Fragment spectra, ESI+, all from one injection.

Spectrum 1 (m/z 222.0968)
strong (>30%): 162.0760 [C6H12NO4+ (C2H4O2 lost)] 117.0546 [C5H9O3+] 99.0440 [C5H7O2+] 144.0656 [C6H10NO3+ (C2H6O3 lost)] 204.0866 [C8H14NO5+ (H2O lost)] 134.0811 [C5H12NO3+ (C3H4O3 lost)]
medium (5-30%): 98.0601 [C5H8NO+] 180.0875 [C6H14NO5+ (C2H2O lost)] 116.0708 [C5H10NO2+] 126.0548 [C6H8NO2+ (C2H8O4 lost)] 81.0335 [C5H5O+] 119.0492 178.1221
Annotation: C8H16NO6+; most likely C8H15NO6 as [M+H]+. No structure assigned. Likely class: Carboxylic acids and derivatives. It comes off at 1.8 min.
Chance of each structure for C8H15NO6 [M+H]+: CC(=O)NC(CC(O)C(O)CO)C(=O)O (in silico), p=18% | something else, p=82%

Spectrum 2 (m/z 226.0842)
strong (>30%): 226.0840 [C7H17NO5P+ precursor] 86.0965 [C5H12N+] 167.0104 [C4H8O5P+ (C3H9N lost)] 184.0732 [C5H15NO4P+ (C2H2O lost)]
medium (5-30%): 208.1085 104.1069 [C5H14NO+] 170.0925 124.9998 [C2H6O4P+] 167.0813 220.9065
weak (<5%): 184.9689 125.0708 209.0918 192.9113
Annotation: Composition C7H17NO5P+; not identified further. It comes off at 1.1 min.
Chance of each structure for C7H17NO5P [M]+: 2-[acetyloxy(hydroxy)phosphoryl]oxyethyl-trimethylazanium, CC(=O)OP(=O)(O)OCC[N+](C)(C)C, p=10% | 2-[hydroxy(2-oxoethoxy)phosphoryl]oxyethyl-trimethylazanium, C[N+](C)(C)CCOP(=O)(O)OCC=O, p=7% | something else, p=83%

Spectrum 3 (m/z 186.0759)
strong (>30%): 138.0550 [C7H8NO2+ (CH4O2 lost)] 144.0655 [C6H10NO3+ (C2H2O lost)] 126.0550 [C6H8NO2+ (C2H4O2 lost)]
medium (5-30%): 186.0755 [C8H12NO4+ precursor] 96.0444 [C5H6NO+ (C3H6O3 lost)] 98.0600 [C5H8NO+ (C3H4O3 lost)] 168.0654 [C8H10NO3+ (H2O lost)] 109.0284 [C6H5O2+ (C2H7NO2 lost)] 97.0284 [C5H5O2+ (C3H7NO2 lost)] 84.0445 [C4H6NO+] 85.0285 [C4H5O2+]
Annotation: Composition C8H12NO4+; not identified further. Likely class: Organooxygen compounds. May be an in-source fragment. It comes off at 1.2 min.

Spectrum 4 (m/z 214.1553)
strong (>30%): 169.1335 [C9H17N2O+ (CH3NO lost)] 197.1285 [C10H17N2O2+ (NH3 lost)]
medium (5-30%): 214.1572 [C10H20N3O2+ precursor] 125.0709 [C6H9N2O+ (C4H11NO lost)] 196.1096 113.0709 [C5H9N2O+] 190.9852 129.1019 [C6H13N2O+ (C4H7NO lost)] 97.0760 [C5H9N2+]
weak (<5%): 117.1022 [C5H13N2O+ (C5H7NO lost)] 84.0808 [C5H10N+]
Annotation: C10H20N3O2+; most likely C10H19N3O2 as [M+H]+. No structure assigned. Likely class: Carboxylic acids and derivatives. It comes off at 1.3 min.
Chance of each structure for C10H19N3O2 [M+H]+: CC(C)C(N)C(=O)NC(=O)C1CCCN1 (in silico), p=9% | CC(C)C(NC(=O)C1CCCN1)C(N)=O, p=6% | something else, p=85%

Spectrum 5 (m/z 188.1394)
strong (>30%): 171.1128 [C8H15N2O2+ (NH3 lost)] 154.0863
medium (5-30%): 153.1022 [C8H13N2O+ (H2O + NH3 lost)] 143.1179 [C7H15N2O+ (CH3NO lost)] 188.1404 [C8H18N3O2+ precursor]
weak (<5%): 128.0706 [C6H10NO2+ (C2H8N2 lost)]
Annotation: C8H18N3O2+; most likely C8H17N3O2 as [M+H]+. No structure assigned. It comes off at 1.1 min.

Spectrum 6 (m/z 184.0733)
strong (>30%): 184.0733 [C5H15NO4P+ precursor] 86.0965 [C5H12N+ (H3PO4 lost)] 124.9998 [C2H6O4P+ (C3H9N lost)]
weak (<5%): 110.0713 98.9841 [H4O4P+ (C5H11N lost)] 156.0768
Annotation: Composition C5H15NO4P+; not identified further. May be an in-source fragment. It comes off at 1.1 min.

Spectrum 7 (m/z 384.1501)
strong (>30%): 138.0549 [C7H8NO2+] 126.0549 [C6H8NO2+] 204.0867 [C8H14NO5+] 186.0760 [C8H12NO4+] 168.0655 [C8H10NO3+]
medium (5-30%): 144.0655 [C6H10NO3+] 84.0445 [C4H6NO+]
weak (<5%): 98.0600 [C5H8NO+]
Annotation: [M+H]+ of C14H25NO11: Gal.beta.1-4GlcNAc, CC(=O)NC1C(O)OC(CO)C(OC2OC(CO)C(O)C(O)C2O)C1O, or an isomer much like it. Likely class: Organooxygen compounds. It comes off at 1.2 min.
Chance of each structure for C14H25NO11 [M+H]+: Gal.beta.1-4GlcNAc, CC(=O)NC1C(O)OC(CO)C(OC2OC(CO)C(O)C(O)C2O)C1O, p=28% | Glycan Lacto-N-biose, CC(=O)NC1C(O)OC(CO)C(O)C1OC1OC(CO)C(O)C(O)C1O, p=14% | beta-Galp-(1->6)-GlcNAcp, CC(=O)NC1C(O)OC(COC2OC(CO)C(O)C(O)C2O)C(O)C1O, p=7% | beta-GalpNAc-(1->2)-Galp, CC(=O)NC1C(OC2C(O)OC(CO)C(O)C2O)OC(CO)C(O)C1O, p=3% | something else, p=48%

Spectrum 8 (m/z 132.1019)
strong (>30%): 114.0913 [C6H12NO+ (H2O lost)]
medium (5-30%): 132.1018 [C6H14NO2+ precursor] 79.0544 [C6H7+ (2 H2O + NH3 lost)] 96.0807 [C6H10N+ (2 H2O lost)] 97.0647 [C6H9O+ (H2O + NH3 lost)] 115.0752 [C6H11O2+ (NH3 lost)] 86.0965 [C5H12N+ (CH2O2 lost)]
Annotation: Composition C6H14NO2+; not identified further. It comes off at 1.3 min.

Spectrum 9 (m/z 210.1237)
strong (>30%): 192.1130 [C10H14N3O+ (H2O lost)] 210.1236 [C10H16N3O2+ precursor]
medium (5-30%): 140.0705 [C7H10NO2+ (C3H6N2 lost)] 193.0970 [C10H13N2O2+ (NH3 lost)]
Annotation: Tentative composition C10H16N3O2+. It comes off at 1.2 min.

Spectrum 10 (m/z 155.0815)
strong (>30%): 137.0709 [C7H9N2O+ (H2O lost)] 155.0815 [C7H11N2O2+ precursor] 95.0604 [C5H7N2+ (C2H4O2 lost)]
medium (5-30%): 138.0913 84.0809 [C5H10N+ (C2HNO2 lost)] 110.0713 109.1012 109.0760 [C6H9N2+ (CH2O2 lost)] 96.0444 [C5H6NO+ (C2H5NO lost)] 95.0855 128.0707 [C6H10NO2+ (HCN lost)]
weak (<5%): 86.0602 [C4H8NO+ (C3H3NO lost)]
Annotation: C7H11N2O2+; most likely C7H10N2O2 as [M+H]+. No structure assigned. It comes off at 1.4 min.

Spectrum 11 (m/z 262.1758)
strong (>30%): 171.1128 [C8H15N2O2+ (C3H9NO2 lost)] 154.0862 [C8H12NO2+] 262.1757 [C11H24N3O4+ precursor]
medium (5-30%): 245.1494 [C11H21N2O4+ (NH3 lost)] 153.1022 [C8H13N2O+] 118.0861 [C5H12NO2+]
Annotation: Composition C11H24N3O4+; not identified further. It comes off at 1.2 min.

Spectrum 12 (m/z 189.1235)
strong (>30%): 189.1233 [C8H17N2O3+ precursor]
medium (5-30%): 84.0445 [C4H6NO+] 90.0548 [C3H8NO2+ (C5H9NO lost)] 165.0216 121.9727 172.0963 [C8H14NO3+ (NH3 lost)] 130.0864 [C6H12NO2+ (C2H5NO lost)] 100.0756 [C5H10NO+ (C3H7NO2 lost)] 97.1012 [C7H13+ (CH4N2O3 lost)] 130.0497 [C5H8NO3+ (C3H9N lost)] 143.0814 [C6H11N2O2+ (C2H6O lost)] 129.0739 125.0959 129.1021 [C6H13N2O+ (C2H4O2 lost)]
Annotation: C8H17N2O3+; most likely C8H16N2O3 as [M+H]+. No structure assigned. It comes off at 1.3 min.
Chance of each structure for C8H16N2O3 [M+H]+: 2-(5-aminopentanoylamino)propanoic acid, CC(NC(=O)CCCCN)C(=O)O, p=28% | N-alpha-acetyllysine, CC(=O)NC(CCCCN)C(=O)O, p=3% | something else, p=69%

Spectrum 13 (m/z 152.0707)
strong (>30%): 134.0600 [C8H8NO+ (H2O lost)] 152.0706 [C8H10NO2+ precursor]
medium (5-30%): 106.0651 [C7H8N+ (CH2O2 lost)]
Annotation: C8H10NO2+; most likely C8H9NO2 as [M+H]+. No structure assigned. It comes off at 1.3 min.

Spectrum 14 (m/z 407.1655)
strong (>30%): 126.0549 [C6H8NO2+] 138.0549 [C7H8NO2+] 204.0868 [C8H14NO5+] 186.0761 [C8H12NO4+] 154.0863 [C8H12NO2+] 168.0656 [C8H10NO3+]
medium (5-30%): 84.0445 [C4H6NO+] 144.0656 [C6H10NO3+] 316.1865 86.0965 [C5H12N+] 96.0443 [C5H6NO+] 98.0601 [C5H8NO+] 84.0808 [C5H10N+]
weak (<5%): 129.1022 [C6H13N2O+]
Annotation: Composition C16H27N2O10+; not identified further. Likely class: Organooxygen compounds. It comes off at 1.5 min.

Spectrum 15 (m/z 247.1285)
strong (>30%): 148.0604 [C5H10NO4+ (C5H9NO lost)] 247.1287 [C10H19N2O5+ precursor]
medium (5-30%): 130.0498 [C5H8NO3+] 86.0965 [C5H12N+] 84.0444 [C4H6NO+] 87.0998 102.0550 [C4H8NO2+] 219.0173 237.0282 229.1181 [C10H17N2O4+ (H2O lost)]
weak (<5%): 126.0550 [C6H8NO2+] 133.0608 [C4H9N2O3+] 230.1218
Annotation: C10H19N2O5+; most likely C10H18N2O5 as [M+H]+. No structure assigned. Likely class: Carboxylic acids and derivatives. It comes off at 1.4 min.

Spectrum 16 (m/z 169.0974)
strong (>30%): 169.0973 [C8H13N2O2+ precursor] 151.0864 [C8H11N2O+ (H2O lost)] 109.0760 [C6H9N2+ (C2H4O2 lost)]
medium (5-30%): 110.0601 [C6H8NO+ (C2H5NO lost)] 123.0805 127.0867 [C6H11N2O+ (C2H2O lost)] 141.0547 111.0440 [C6H7O2+ (C2H6N2 lost)] 95.0855 [C7H11+ (CH2N2O2 lost)] 82.0653 [C5H8N+ (C3H5NO2 lost)] 109.0285 [C6H5O2+ (C2H8N2 lost)] 124.0756 [C7H10NO+ (CH3NO lost)] 97.0759 [C5H9N2+ (C3H4O2 lost)] 151.0753
Annotation: Composition C8H13N2O2+; not identified further. It comes off at 1.6 min.

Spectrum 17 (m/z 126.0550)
strong (>30%): 84.0445 [C4H6NO+ (C2H2O lost)]
medium (5-30%): 126.0549 [C6H8NO2+ precursor] 84.9598
weak (<5%): 102.9702
Annotation: C6H8NO2+; most likely C6H7NO2 as [M+H]+. No structure assigned. It comes off at 1.5 min.
Chance of each structure for C6H7NO2 [M+H]+: 1-(3-hydroxy-1H-pyrrol-2-yl)ethanone, CC(=O)c1[nH]ccc1O, p=4% | CC(=O)c1cc[nH]c1O (in silico), p=4% | 1-(5-hydroxy-1H-pyrrol-2-yl)ethanone, CC(=O)c1ccc(O)[nH]1, p=4% | something else, p=88%

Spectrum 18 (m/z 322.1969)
strong (>30%): 304.1859 [C13H26N3O5+ (H2O lost)] 213.1234 [C10H17N2O3+] 154.0863 [C8H12NO2+]
medium (5-30%): 195.1127 [C10H15N2O2+] 287.1599 [C13H23N2O5+ (H2O + NH3 lost)] 118.0861 [C5H12NO2+]
weak (<5%): 286.1751 [C13H24N3O4+ (2 H2O lost)]
Annotation: Tentative composition C13H28N3O6+. It comes off at 1.3 min.
Chance of each structure for C13H27N3O6 [M+H]+: CCNC(CCC(=O)NC(CO)CO)C(=O)NC(CO)CO, p=12% | something else, p=88%

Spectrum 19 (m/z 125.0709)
strong (>30%): 125.0709 [C6H9N2O+ precursor]
medium (5-30%): 107.0603 [C6H7N2+ (H2O lost)] 97.0760 [C5H9N2+ (CO lost)] 83.0605 [C4H7N2+ (C2H2O lost)]
weak (<5%): 108.0443 [C6H6NO+ (NH3 lost)] 97.0283 80.0497 [C5H6N+ (CH3NO lost)]
Annotation: C6H9N2O+; most likely C6H8N2O as [M+H]+. No structure assigned. It comes off at 1.2 min.

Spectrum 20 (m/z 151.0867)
strong (>30%): 151.0867 [C8H11N2O+ precursor] 109.0760 [C6H9N2+ (C2H2O lost)]
medium (5-30%): 110.0601 [C6H8NO+ (C2H3N lost)]
weak (<5%): 123.9644 128.0189 134.0448 123.0805 89.0598
Annotation: Composition C8H11N2O+; not identified further. It comes off at 1.4 min.

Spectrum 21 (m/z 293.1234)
strong (>30%): 85.0285 [C4H5O2+] 129.0546 [C6H9O3+] 111.0440 [C6H7O2+]
medium (5-30%): 83.0493 [C5H7O+] 153.0547 [C8H9O3+] 239.0914 [C12H15O5+ (3 H2O lost)] 171.0650 [C8H11O4+] 147.0654 [C6H11O4+] 75.0444 [C3H7O2+] 95.0493 [C6H7O+] 275.1105 293.1221 [C12H21O8+ precursor] 99.0442 [C5H7O2+] 109.0284 [C6H5O2+]
Annotation: Composition C12H21O8+; not identified further. It comes off at 1.4 min.

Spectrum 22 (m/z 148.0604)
strong (>30%): 84.0444 [C4H6NO+ (CH2O2 + H2O lost)] 102.0549 [C4H8NO2+ (CH2O2 lost)]
medium (5-30%): 130.0498 [C5H8NO3+ (H2O lost)] 148.0603 [C5H10NO4+ precursor]
Annotation: Composition C5H10NO4+; not identified further. Likely class: Carboxylic acids and derivatives. May be an in-source fragment. It comes off at 1.2 min.

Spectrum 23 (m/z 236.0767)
strong (>30%): 126.0549 [C6H8NO2+] 200.0554 [C8H10NO5+ (2 H2O lost)] 84.0445 [C4H6NO+] 158.0449 [C6H8NO4+ (C2H6O3 lost)]
medium (5-30%): 218.0659 [C8H12NO6+ (H2O lost)] 154.0498 [C7H8NO3+ (CH6O4 lost)] 112.0393 [C5H6NO2+] 130.0499 [C5H8NO3+] 140.0342 [C6H6NO3+ (C2H8O4 lost)] 138.0549 [C7H8NO2+ (CH6O5 lost)] 182.0448 [C8H8NO4+ (3 H2O lost)] 141.0181 [C6H5O4+ (C2H9NO3 lost)] 156.0654 [C7H10NO3+ (CH4O4 lost)] 114.0549 [C5H8NO2+]
Annotation: C8H14NO7+; most likely C8H13NO7 as [M+H]+. No structure assigned. Likely class: Organooxygen compounds. It comes off at 2.4 min.
Chance of each structure for C8H13NO7 [M+H]+: N-Acetyltalosaminuronic acid, CC(=O)NC1C(O)OC(C(=O)O)C(O)C1O, p=21% | 5-acetamido-2,3,4-trihydroxy-6-oxohexanoic acid, CC(=O)NC(C=O)C(O)C(O)C(O)C(=O)O, p=7% | 6-acetamido-3,4,6-trihydroxyoxane-2-carboxylic acid, CC(=O)NC1(O)CC(O)C(O)C(C(=O)O)O1, p=4% | something else, p=68%

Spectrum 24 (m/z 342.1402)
strong (>30%): 85.0285 [C4H5O2+] 145.0495 [C6H9O4+] 127.0389 [C6H7O3+]
medium (5-30%): 97.0284 [C5H5O2+] 163.0600 [C6H11O5+] 91.0390 [C3H7O3+] 109.0284 [C6H5O2+] 99.0441 [C5H7O2+]
Annotation: C12H24NO10+; most likely C12H20O10 as [M+NH4]+. No structure assigned. It comes off at 1.4 min.
Chance of each structure for C12H20O10 [M+NH4]+: bis-fructose 2',1:2,1'-dianhydride, OCC1OC2(COC3(CO2)OC(CO)C(O)C3O)C(O)C1O, p=11% | OCC1OC(O)C(O)C(O)C1OC1OC2COC(C2O)C1O, p=10% | OCC1OC2OCC3(OCC(O)C(O)C3O)OC2C(O)C1O, p=10% | OCC1OC2OC3C(OC(CO)C(O)C3O)OC2C(O)C1O, p=10% | OCC1OC2OCC3(OC(CO)C(O)C3O)OC2C(O)C1O, p=9% | something else, p=50%

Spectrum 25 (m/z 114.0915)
strong (>30%): 79.0544 [C6H7+ (H2O + NH3 lost)] 114.0914 [C6H12NO+ precursor] 96.0808 [C6H10N+ (H2O lost)]
medium (5-30%): 97.0648 [C6H9O+ (NH3 lost)] 90.9478 95.0492 86.0964 [C5H12N+ (CO lost)]
Annotation: Composition C6H12NO+; not identified further. It comes off at 1.4 min.

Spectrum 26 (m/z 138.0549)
strong (>30%): 138.0550 [C7H8NO2+ precursor] 96.0444 [C5H6NO+ (C2H2O lost)]
medium (5-30%): 110.0600 [C6H8NO+ (CO lost)] 128.9507 82.0652 [C5H8N+ (C2O2 lost)] 114.9710
weak (<5%): 126.0437 120.0443 [C7H6NO+ (H2O lost)] 121.0651 97.0284 [C5H5O2+ (C2H3N lost)] 113.0358 120.0810 104.0307
Annotation: Composition C7H8NO2+; not identified further. May be an in-source fragment. It comes off at 1.5 min.

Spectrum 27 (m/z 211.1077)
strong (>30%): 110.0601 [C6H8NO+] 169.0973 [C8H13N2O2+ (C2H2O lost)] 127.0865 [C6H11N2O+ (C4H4O2 lost)] 149.0598 [C9H9O2+ (CH6N2O lost)] 151.0865 [C8H11N2O+ (C2H4O2 lost)] 152.0707 [C8H10NO2+ (C2H5NO lost)] 105.0335 [C7H5O+]
medium (5-30%): 109.0760 [C6H9N2+] 82.0652 [C5H8N+] 211.1102 [C10H15N2O3+ precursor] 99.0440 [C5H7O2+] 128.0705 [C6H10NO2+ (C4H5NO lost)] 95.0855 [C7H11+] 125.0709 [C6H9N2O+ (C4H6O2 lost)]
Annotation: Composition C10H15N2O3+; not identified further. It comes off at 1.8 min.

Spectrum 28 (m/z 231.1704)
strong (>30%): 86.0965 [C5H12N+]
medium (5-30%): 231.1703 [C11H23N2O3+ precursor] 132.1019 [C6H14NO2+ (C5H9NO lost)] 192.9452 210.9563 185.1648 [C10H21N2O+ (CH2O2 lost)] 207.9720 116.0705 [C5H10NO2+] 189.0869 196.0602 126.0550 [C6H8NO2+]
weak (<5%): 84.0445 [C4H6NO+] 84.0809 [C5H10N+] 213.0866
Annotation: C11H23N2O3+; most likely C11H22N2O3 as [M+H]+. No structure assigned. Likely class: Carboxylic acids and derivatives. It comes off at 1.5 min.

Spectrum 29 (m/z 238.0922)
strong (>30%): 196.0816 [C6H14NO6+ (C2H2O lost)] 142.0499 [C6H8NO3+ (C2H8O4 lost)] 132.0655 [C5H10NO3+] 114.0550 [C5H8NO2+] 178.0712 [C6H12NO5+ (C2H4O2 lost)]
medium (5-30%): 150.0761 [C5H12NO4+ (C3H4O3 lost)] 160.0605 [C6H10NO4+ (C2H6O3 lost)] 220.0812 [C8H14NO6+ (H2O lost)] 202.0707 [C8H12NO5+ (2 H2O lost)] 112.0393 [C5H6NO2+] 125.0234 [C6H5O3+] 96.0446 [C5H6NO+] 113.0233 [C5H5O3+] 124.0392 [C6H6NO2+]
Annotation: C8H16NO7+; most likely C8H15NO7 as [M+H]+. No structure assigned. Likely class: Carboxylic acids and derivatives. It comes off at 1.8 min.
Chance of each structure for C8H15NO7 [M+H]+: N-acetyl-glucosaminic acid, CC(=O)NC(C(=O)O)C(O)C(O)C(O)CO, p=27% | CC(=O)OC(C(N)C(=O)O)C(O)C(O)CO (in silico), p=4% | CC(=O)OC(C(O)CO)C(O)C(N)C(=O)O (in silico), p=4% | something else, p=65%

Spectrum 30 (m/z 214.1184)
strong (>30%): 196.1082 [C9H14N3O2+ (H2O lost)] 125.0709 [C6H9N2O+ (C3H7NO2 lost)] 119.0604 [C7H7N2+ (C2H9NO3 lost)] 151.0867 [C8H11N2O+ (CH5NO2 lost)] 137.0709 [C7H9N2O+ (C2H7NO2 lost)] 153.1024 [C8H13N2O+ (CH3NO2 lost)] 214.1208 [C9H16N3O3+ precursor]
medium (5-30%): 154.0975 [C7H12N3O+ (C2H4O2 lost)] 97.0761 [C5H9N2+] 172.1080 [C7H14N3O2+ (C2H2O lost)] 83.0605 [C4H7N2+] 190.9871 93.0447 [C5H5N2+] 196.1451
Annotation: C9H16N3O3+; most likely C9H15N3O3 as [M+H]+. No structure assigned. It comes off at 1.4 min.
